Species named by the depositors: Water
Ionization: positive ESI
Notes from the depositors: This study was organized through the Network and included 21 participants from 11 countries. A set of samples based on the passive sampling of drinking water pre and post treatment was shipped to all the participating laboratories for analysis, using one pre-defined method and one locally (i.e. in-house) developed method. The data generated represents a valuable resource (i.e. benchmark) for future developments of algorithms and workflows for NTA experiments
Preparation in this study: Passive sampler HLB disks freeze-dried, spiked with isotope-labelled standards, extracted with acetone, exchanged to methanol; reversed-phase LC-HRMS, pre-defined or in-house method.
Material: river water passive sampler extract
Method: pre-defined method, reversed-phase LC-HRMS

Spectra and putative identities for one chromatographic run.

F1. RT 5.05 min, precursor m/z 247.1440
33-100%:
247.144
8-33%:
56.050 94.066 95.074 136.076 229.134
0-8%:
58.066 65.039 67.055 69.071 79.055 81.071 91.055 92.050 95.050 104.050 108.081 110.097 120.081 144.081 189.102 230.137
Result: Ion formula C14H19N2O2+; adduct and structure open. Likely class: Azoles. Confidence 1.00.
Annotated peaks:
- m/z 247.144 C14H19N2O2+ precursor
- m/z 229.134 C14H17N2O+ loss of H2O
- m/z 189.102 C11H13N2O+ loss of C3H6O
- m/z 144.081 C10H10N+ loss of C4H9NO2
- m/z 136.076 C8H10NO+ loss of C6H9NO
- m/z 120.081 C8H10N+ loss of C6H9NO2
- m/z 110.097 C7H12N+ loss of C7H7NO2
- m/z 108.081 C7H10N+ loss of C7H9NO2
- m/z 104.050 C7H6N+ loss of C7H13NO2
- m/z 95.050 C6H7O+ loss of C8H12N2O
- m/z 94.066 C6H8N+ loss of C8H11NO2
- m/z 92.050 C6H6N+ loss of C8H13NO2
- m/z 91.055 C7H7+ loss of C7H12N2O2
- m/z 81.071 C6H9+ loss of C8H10N2O2
- m/z 79.055 C6H7+ loss of C8H12N2O2
- m/z 69.071 C5H9+ loss of C9H10N2O2
- m/z 67.055 C5H7+ loss of C9H12N2O2
- m/z 65.039 C5H5+ loss of C9H14N2O2
- m/z 58.066 C3H8N+ loss of C11H11NO2
- m/z 56.050 C3H6N+ loss of C11H13NO2

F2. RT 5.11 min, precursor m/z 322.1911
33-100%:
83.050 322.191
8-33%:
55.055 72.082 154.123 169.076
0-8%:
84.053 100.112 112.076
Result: Ion formula probably C20H24N3O+. Confidence 0.83.
Annotated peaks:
- m/z 322.191 C20H24N3O+ precursor
- m/z 169.076 C11H9N2+ loss of C9H15NO
- m/z 154.123 C9H16NO+ loss of C11H8N2
- m/z 100.112 C6H14N+
- m/z 83.050 C5H7O+
- m/z 72.082 C4H10N+
- m/z 55.055 C4H7+

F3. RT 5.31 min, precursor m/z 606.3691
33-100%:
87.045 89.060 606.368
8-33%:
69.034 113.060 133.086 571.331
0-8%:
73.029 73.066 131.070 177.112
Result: Likely formula C26H52O14 ([M+NH4]+, ion C26H56NO14+). Confidence 0.96.
Annotated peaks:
- m/z 606.368 C26H56NO14+ precursor
- m/z 133.086 C6H13O3+
- m/z 131.070 C6H11O3+
- m/z 113.060 C6H9O2+
- m/z 89.060 C4H9O2+
- m/z 87.045 C4H7O2+
- m/z 73.066 C4H9O+
- m/z 73.029 C3H5O2+
- m/z 69.034 C4H5O+
Chance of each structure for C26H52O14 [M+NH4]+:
- 0.27 COC(=O)CCOCCOCCOCCOCCOCCOCCOCCOCCOCCOCCOCCO
- 0.04 OCCOCCOCCOCCOCCOCCOC=COCCOCCOCCOCCOCCOCCO (in silico)
- 0.03 CC(=O)OCCOCCOCCOCCOCCOCCOCCOCCOCCOCCOCCOCCO (in silico)
- 0.66 none of these

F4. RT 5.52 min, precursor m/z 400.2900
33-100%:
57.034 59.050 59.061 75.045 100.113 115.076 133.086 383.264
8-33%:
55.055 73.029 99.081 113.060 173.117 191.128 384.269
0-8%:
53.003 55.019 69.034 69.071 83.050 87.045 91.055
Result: Ion formula C18H42NO8+; adduct and structure open. Confidence 0.98.
Annotated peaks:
- m/z 383.264 C18H39O8+ loss of NH3
- m/z 191.128 C9H19O4+
- m/z 173.117 C9H17O3+
- m/z 133.086 C6H13O3+
- m/z 115.076 C6H11O2+
- m/z 113.060 C6H9O2+
- m/z 99.081 C6H11O+
- m/z 91.055 C7H7+
- m/z 87.045 C4H7O2+
- m/z 83.050 C5H7O+
- m/z 75.045 C3H7O2+
- m/z 73.029 C3H5O2+
- m/z 69.071 C5H9+
- m/z 69.034 C4H5O+
- m/z 59.050 C3H7O+
- m/z 57.034 C3H5O+
- m/z 55.055 C4H7+
- m/z 55.019 C3H3O+
- m/z 53.003 C3HO+

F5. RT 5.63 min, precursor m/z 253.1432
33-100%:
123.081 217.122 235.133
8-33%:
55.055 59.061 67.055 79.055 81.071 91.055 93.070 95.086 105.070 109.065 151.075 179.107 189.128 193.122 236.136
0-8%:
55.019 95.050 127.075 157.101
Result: Likely formula C14H20O4 ([M+H]+, ion C14H21O4+). Confidence 0.92.
Annotated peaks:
- m/z 235.133 C14H19O3+ loss of H2O
- m/z 217.122 C14H17O2+ loss of 2 H2O
- m/z 193.122 C12H17O2+ loss of C2H4O2
- m/z 189.128 C13H17O+ loss of CH2O2 + H2O
- m/z 179.107 C11H15O2+ loss of C3H6O2
- m/z 157.101 C12H13+ loss of C2H8O4
- m/z 151.075 C9H11O2+ loss of C5H10O2
- m/z 127.075 C7H11O2+ loss of C7H10O2
- m/z 123.081 C8H11O+ loss of C6H10O3
- m/z 109.065 C7H9O+ loss of C7H12O3
- m/z 105.070 C8H9+ loss of C6H12O4
- m/z 95.086 C7H11+ loss of C7H10O4
- m/z 95.050 C6H7O+ loss of C8H14O3
- m/z 93.070 C7H9+ loss of C7H12O4
- m/z 91.055 C7H7+ loss of C7H14O4
- m/z 81.071 C6H9+ loss of C8H12O4
- m/z 79.055 C6H7+ loss of C8H14O4
- m/z 67.055 C5H7+ loss of C9H14O4
- m/z 55.055 C4H7+ loss of C10H14O4
- m/z 55.019 C3H3O+ loss of C11H18O3

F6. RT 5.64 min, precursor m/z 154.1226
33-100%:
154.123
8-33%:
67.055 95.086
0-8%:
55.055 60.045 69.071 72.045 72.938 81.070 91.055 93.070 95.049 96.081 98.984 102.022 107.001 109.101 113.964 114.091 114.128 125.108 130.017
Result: Ion formula C9H16NO+; adduct and structure open. Confidence 0.97.
Annotated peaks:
- m/z 154.123 C9H16NO+ precursor
- m/z 114.091 C6H12NO+ loss of C3H4
- m/z 109.101 C8H13+ loss of CH3NO
- m/z 96.081 C6H10N+ loss of C3H6O
- m/z 95.086 C7H11+ loss of C2H5NO
- m/z 95.049 C6H7O+ loss of C3H9N
- m/z 93.070 C7H9+ loss of C2H7NO
- m/z 91.055 C7H7+ loss of C2H9NO
- m/z 81.070 C6H9+ loss of C3H7NO
- m/z 72.045 C3H6NO+ loss of C6H10
- m/z 69.071 C5H9+ loss of C4H7NO
- m/z 67.055 C5H7+ loss of C4H9NO
- m/z 60.045 C2H6NO+ loss of C7H10
- m/z 55.055 C4H7+ loss of C5H9NO

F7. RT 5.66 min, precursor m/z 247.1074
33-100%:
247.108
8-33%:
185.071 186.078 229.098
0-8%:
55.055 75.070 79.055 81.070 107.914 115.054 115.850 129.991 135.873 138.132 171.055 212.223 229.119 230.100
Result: Likely formula C13H14N2O3 ([M+H]+, ion C13H15N2O3+). Confidence 0.99.
Annotated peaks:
- m/z 247.108 C13H15N2O3+ precursor
- m/z 229.098 C13H13N2O2+ loss of H2O
- m/z 186.078 C11H10N2O+•
- m/z 185.071 C11H9N2O+ loss of C2H6O2
- m/z 171.055 C10H7N2O+ loss of C3H8O2
- m/z 115.054 C9H7+ loss of C4H8N2O3
- m/z 81.070 C6H9+ loss of C7H6N2O3
- m/z 79.055 C6H7+ loss of C7H8N2O3
- m/z 55.055 C4H7+ loss of C9H8N2O3

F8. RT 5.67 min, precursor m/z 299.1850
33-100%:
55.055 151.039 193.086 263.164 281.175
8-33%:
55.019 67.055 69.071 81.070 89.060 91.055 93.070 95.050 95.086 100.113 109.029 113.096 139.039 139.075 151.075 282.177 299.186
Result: Likely formula C16H26O5 ([M+H]+, ion C16H27O5+). Confidence 0.95.
Annotated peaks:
- m/z 299.186 C16H27O5+ precursor
- m/z 281.175 C16H25O4+ loss of H2O
- m/z 263.164 C16H23O3+ loss of 2 H2O
- m/z 151.075 C9H11O2+ loss of C7H16O3
- m/z 151.039 C8H7O3+ loss of C8H20O2
- m/z 139.075 C8H11O2+ loss of C8H16O3
- m/z 139.039 C7H7O3+ loss of C9H20O2
- m/z 113.096 C7H13O+ loss of C9H14O4
- m/z 109.029 C6H5O2+ loss of C10H22O3
- m/z 95.086 C7H11+
- m/z 95.050 C6H7O+
- m/z 93.070 C7H9+
- m/z 91.055 C7H7+
- m/z 89.060 C4H9O2+
- m/z 81.070 C6H9+
- m/z 69.071 C5H9+
- m/z 67.055 C5H7+
- m/z 55.055 C4H7+
- m/z 55.019 C3H3O+

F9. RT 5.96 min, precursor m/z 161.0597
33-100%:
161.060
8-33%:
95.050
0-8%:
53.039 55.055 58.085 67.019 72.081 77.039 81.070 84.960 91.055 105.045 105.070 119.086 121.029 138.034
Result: Likely formula C10H8O2 ([M+H]+, ion C10H9O2+). Confidence 0.93.
Annotated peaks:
- m/z 161.060 C10H9O2+ precursor
- m/z 121.029 C7H5O2+ loss of C3H4
- m/z 105.070 C8H9+ loss of C2O2
- m/z 95.050 C6H7O+ loss of C4H2O
- m/z 91.055 C7H7+ loss of C3H2O2
- m/z 77.039 C6H5+ loss of C4H4O2
- m/z 67.019 C4H3O+ loss of C6H6O
- m/z 53.039 C4H5+ loss of C6H4O2
Chance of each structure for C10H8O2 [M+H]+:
- 0.13 5-methylisochromen-1-one, Cc1cccc2c(=O)occc12
- 0.11 Methylchromone, Cc1coc2ccccc2c1=O
- 0.10 2-methylchromen-4-one, Cc1cc(=O)c2ccccc2o1
- 0.66 none of these

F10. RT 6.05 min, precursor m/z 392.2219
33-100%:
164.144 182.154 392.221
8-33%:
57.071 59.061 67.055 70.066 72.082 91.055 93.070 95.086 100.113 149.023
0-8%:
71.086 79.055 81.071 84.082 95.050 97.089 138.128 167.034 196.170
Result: [M]+ of C25H30NO3: Trospium, O=C(OC1CC2CCC(C1)[N+]21CCCC1)C(O)(c1ccccc1)c1ccccc1, or an isomer much like it. Confidence 0.96.
Annotated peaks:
- m/z 392.221 C25H30NO3+ precursor
- m/z 196.170 C12H22NO+ loss of C13H8O2
- m/z 182.154 C11H20NO+
- m/z 164.144 C11H18N+
- m/z 149.023 C8H5O3+
- m/z 138.128 C9H16N+
- m/z 100.113 C6H14N+
- m/z 95.086 C7H11+
- m/z 95.050 C6H7O+
- m/z 93.070 C7H9+
- m/z 91.055 C7H7+
- m/z 84.082 C5H10N+
- m/z 81.071 C6H9+
- m/z 79.055 C6H7+
- m/z 72.082 C4H10N+
- m/z 71.086 C5H11+
- m/z 70.066 C4H8N+
- m/z 67.055 C5H7+
- m/z 57.071 C4H9+
Chance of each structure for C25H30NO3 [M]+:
- 0.12 Trospium, O=C(OC1CC2CCC(C1)[N+]21CCCC1)C(O)(c1ccccc1)c1ccccc1
- 0.88 none of these

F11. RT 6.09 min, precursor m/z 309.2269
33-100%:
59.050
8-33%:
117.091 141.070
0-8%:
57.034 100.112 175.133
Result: Likely formula C15H32O6 ([M+H]+, ion C15H33O6+). Likely class: Organooxygen compounds. Confidence 0.97.
Annotated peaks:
- m/z 117.091 C6H13O2+ loss of C9H20O4
- m/z 59.050 C3H7O+
- m/z 57.034 C3H5O+
Chance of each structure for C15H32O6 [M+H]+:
- 0.28 PPG (5), CC(O)COC(C)COC(C)COC(C)COC(C)CO
- 0.08 CC(O)COCC(C)OC(C)COCC(C)OC(C)CO
- 0.04 CC(O)COC(C)COCC(C)OCC(C)OCC(C)O
- 0.03 OCCCOCCCOCCCOCCCOCCCO
- 0.57 none of these

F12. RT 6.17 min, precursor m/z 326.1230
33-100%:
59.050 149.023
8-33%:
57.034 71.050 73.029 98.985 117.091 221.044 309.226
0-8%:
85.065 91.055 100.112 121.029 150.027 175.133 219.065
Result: Likely formula C15H16O7 ([M+NH4]+, ion C15H20NO7+). Confidence 0.93.
Annotated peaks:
- m/z 221.044 C11H9O5+ loss of C4H11NO2
- m/z 219.065 C12H11O4+ loss of C3H9NO3
- m/z 149.023 C8H5O3+ loss of C7H15NO4
- m/z 121.029 C7H5O2+
- m/z 117.091 C6H13O2+
- m/z 91.055 C7H7+
- m/z 85.065 C5H9O+
- m/z 73.029 C3H5O2+
- m/z 71.050 C4H7O+
- m/z 59.050 C3H7O+
- m/z 57.034 C3H5O+

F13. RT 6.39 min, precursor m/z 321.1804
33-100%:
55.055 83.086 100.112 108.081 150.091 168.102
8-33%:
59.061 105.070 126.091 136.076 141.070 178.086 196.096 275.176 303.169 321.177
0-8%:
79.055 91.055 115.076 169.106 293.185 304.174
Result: Ion formula C17H25N2O4+; adduct and structure open. Confidence 0.96.
Annotated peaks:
- m/z 275.176 C16H23N2O2+ loss of CH2O2
- m/z 196.096 C10H14NO3+ loss of C7H11NO
- m/z 178.086 C10H12NO2+ loss of C7H13NO2
- m/z 168.102 C9H14NO2+ loss of C8H11NO2
- m/z 150.091 C9H12NO+ loss of C8H13NO3
- m/z 141.070 C11H9+ loss of C6H16N2O4
- m/z 136.076 C8H10NO+ loss of C9H15NO3
- m/z 126.091 C7H12NO+ loss of C10H13NO3
- m/z 115.076 C6H11O2+
- m/z 108.081 C7H10N+
- m/z 105.070 C8H9+
- m/z 100.112 C6H14N+
- m/z 91.055 C7H7+
- m/z 83.086 C6H11+
- m/z 79.055 C6H7+
- m/z 59.061 C2H7N2+
- m/z 55.055 C4H7+

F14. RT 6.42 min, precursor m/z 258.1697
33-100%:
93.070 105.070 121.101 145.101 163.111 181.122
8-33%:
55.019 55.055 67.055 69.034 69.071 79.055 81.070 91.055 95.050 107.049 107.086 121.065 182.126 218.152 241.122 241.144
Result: Likely formula C13H20O4 ([M+NH4]+, ion C13H24NO4+). Confidence 0.94.
Annotated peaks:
- m/z 241.144 C13H21O4+ loss of NH3
- m/z 181.122 C11H17O2+ loss of C2H7NO2
- m/z 163.111 C11H15O+ loss of C2H9NO3
- m/z 145.101 C11H13+ loss of C2H11NO4
- m/z 121.101 C9H13+ loss of C4H11NO4
- m/z 121.065 C8H9O+ loss of C5H15NO3
- m/z 107.086 C8H11+ loss of C5H13NO4
- m/z 107.049 C7H7O+ loss of C6H17NO3
- m/z 105.070 C8H9+ loss of C5H15NO4
- m/z 95.050 C6H7O+ loss of C7H17NO3
- m/z 93.070 C7H9+ loss of C6H15NO4
- m/z 91.055 C7H7+ loss of C6H17NO4
- m/z 81.070 C6H9+ loss of C7H15NO4
- m/z 79.055 C6H7+ loss of C7H17NO4
- m/z 69.071 C5H9+ loss of C8H15NO4
- m/z 69.034 C4H5O+ loss of C9H19NO3
- m/z 67.055 C5H7+ loss of C8H17NO4
- m/z 55.055 C4H7+
- m/z 55.019 C3H3O+

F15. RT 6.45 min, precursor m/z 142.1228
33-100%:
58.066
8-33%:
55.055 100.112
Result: Ion formula C8H16NO+; adduct and structure open. Confidence 0.98.
Annotated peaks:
- m/z 100.112 C6H14N+ loss of C2H2O
- m/z 58.066 C3H8N+ loss of C5H8O
- m/z 55.055 C4H7+ loss of C4H9NO

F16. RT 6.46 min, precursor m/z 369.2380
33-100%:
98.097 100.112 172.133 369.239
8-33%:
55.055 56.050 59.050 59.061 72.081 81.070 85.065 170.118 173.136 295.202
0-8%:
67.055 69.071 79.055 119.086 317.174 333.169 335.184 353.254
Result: [M+H]+ of C19H32N2O5: Perindopril, CCCC(NC(C)C(=O)N1C(C(=O)O)CC2CCCCC21)C(=O)OCC, or an isomer much like it. Likely class: Carboxylic acids and derivatives. Confidence 0.99.
Annotated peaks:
- m/z 369.239 C19H33N2O5+ precursor
- m/z 295.202 C16H27N2O3+ loss of C3H6O2
- m/z 172.133 C9H18NO2+ loss of C10H15NO3
- m/z 170.118 C9H16NO2+ loss of C10H17NO3
- m/z 119.086 C9H11+
- m/z 100.112 C6H14N+
- m/z 98.097 C6H12N+
- m/z 85.065 C5H9O+
- m/z 81.070 C6H9+
- m/z 79.055 C6H7+
- m/z 72.081 C4H10N+
- m/z 69.071 C5H9+
- m/z 59.061 C2H7N2+
- m/z 59.050 C3H7O+
- m/z 56.050 C3H6N+
- m/z 55.055 C4H7+
Chance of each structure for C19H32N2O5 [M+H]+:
- 0.13 Perindopril, CCCC(NC(C)C(=O)N1C(C(=O)O)CC2CCCCC21)C(=O)OCC
- 0.87 none of these

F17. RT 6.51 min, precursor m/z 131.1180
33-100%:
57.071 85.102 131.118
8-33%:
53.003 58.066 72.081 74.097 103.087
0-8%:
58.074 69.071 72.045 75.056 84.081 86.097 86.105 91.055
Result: Likely formula C6H14N2O ([M+H]+, ion C6H15N2O+). Confidence 0.92.
Annotated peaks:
- m/z 131.118 C6H15N2O+ precursor
- m/z 103.087 C4H11N2O+ loss of C2H4
- m/z 86.097 C5H12N+ loss of CH3NO
- m/z 84.081 C5H10N+ loss of CH5NO
- m/z 75.056 C2H7N2O+ loss of C4H8
- m/z 74.097 C4H12N+ loss of C2H3NO
- m/z 72.081 C4H10N+ loss of C2H5NO
- m/z 58.066 C3H8N+ loss of C3H7NO
- m/z 57.071 C4H9+ loss of C2H6N2O
- m/z 53.003 C3HO+ loss of C3H14N2
Chance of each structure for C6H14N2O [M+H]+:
- 0.31 N-butyl-N-ethylnitrous amide, CCCCN(CC)N=O
- 0.69 none of these

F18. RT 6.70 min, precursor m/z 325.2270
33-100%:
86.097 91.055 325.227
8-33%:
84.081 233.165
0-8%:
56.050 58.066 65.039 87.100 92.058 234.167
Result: Putatively Denatonium (C21H29N2O, [M]+): CC[N+](CC)(CC(=O)Nc1c(C)cccc1C)Cc1ccccc1. Class: Organic acids and derivatives > Carboxylic acids and derivatives.
Annotated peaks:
- m/z 325.227 C21H29N2O+ precursor
- m/z 233.165 C14H21N2O+ loss of C7H8
- m/z 91.055 C7H7+ benzyl/tropylium
- m/z 86.097 C5H12N+
- m/z 84.081 C5H10N+
- m/z 58.066 C3H8N+
- m/z 56.050 C3H6N+

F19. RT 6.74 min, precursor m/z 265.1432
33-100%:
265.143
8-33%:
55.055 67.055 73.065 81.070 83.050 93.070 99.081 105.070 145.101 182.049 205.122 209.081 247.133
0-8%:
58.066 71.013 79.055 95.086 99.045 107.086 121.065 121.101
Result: Ion formula C15H21O4+; adduct and structure open. Confidence 1.00.
Annotated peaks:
- m/z 265.143 C15H21O4+ precursor
- m/z 247.133 C15H19O3+ loss of H2O
- m/z 209.081 C11H13O4+ loss of C4H8
- m/z 145.101 C11H13+ loss of C4H8O4
- m/z 121.101 C9H13+ loss of C6H8O4
- m/z 121.065 C8H9O+ loss of C7H12O3
- m/z 107.086 C8H11+ loss of C7H10O4
- m/z 105.070 C8H9+ loss of C7H12O4
- m/z 99.081 C6H11O+ loss of C9H10O3
- m/z 99.045 C5H7O2+ loss of C10H14O2
- m/z 95.086 C7H11+ loss of C8H10O4
- m/z 93.070 C7H9+ loss of C8H12O4
- m/z 83.050 C5H7O+ loss of C10H14O3
- m/z 81.070 C6H9+ loss of C9H12O4
- m/z 79.055 C6H7+ loss of C9H14O4
- m/z 73.065 C4H9O+ loss of C11H12O3
- m/z 71.013 C3H3O2+ loss of C12H18O2
- m/z 67.055 C5H7+ loss of C10H14O4
- m/z 55.055 C4H7+

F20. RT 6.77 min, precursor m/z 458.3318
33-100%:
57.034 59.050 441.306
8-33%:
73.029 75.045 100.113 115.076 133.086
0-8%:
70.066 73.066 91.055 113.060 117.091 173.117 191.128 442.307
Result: Likely formula C21H44O9 ([M+NH4]+, ion C21H48NO9+). Confidence 0.99.
Annotated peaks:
- m/z 441.306 C21H45O9+ loss of NH3
- m/z 173.117 C9H17O3+
- m/z 133.086 C6H13O3+
- m/z 117.091 C6H13O2+
- m/z 115.076 C6H11O2+
- m/z 75.045 C3H7O2+
- m/z 73.029 C3H5O2+
- m/z 59.050 C3H7O+
- m/z 57.034 C3H5O+
Chance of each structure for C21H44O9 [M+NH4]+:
- 0.18 CC(O)COC(C)COCC(COCC(C)OCC(C)O)OCC(C)OCC(C)O
- 0.09 CC(CO)OCC(C)OCC(C)OCC(C)OCC(C)OCC(C)OCC(O)CO
- 0.05 CC(O)COC(CO)COC(C)COC(C)COC(C)COC(C)COC(C)CO (in silico)
- 0.68 none of these
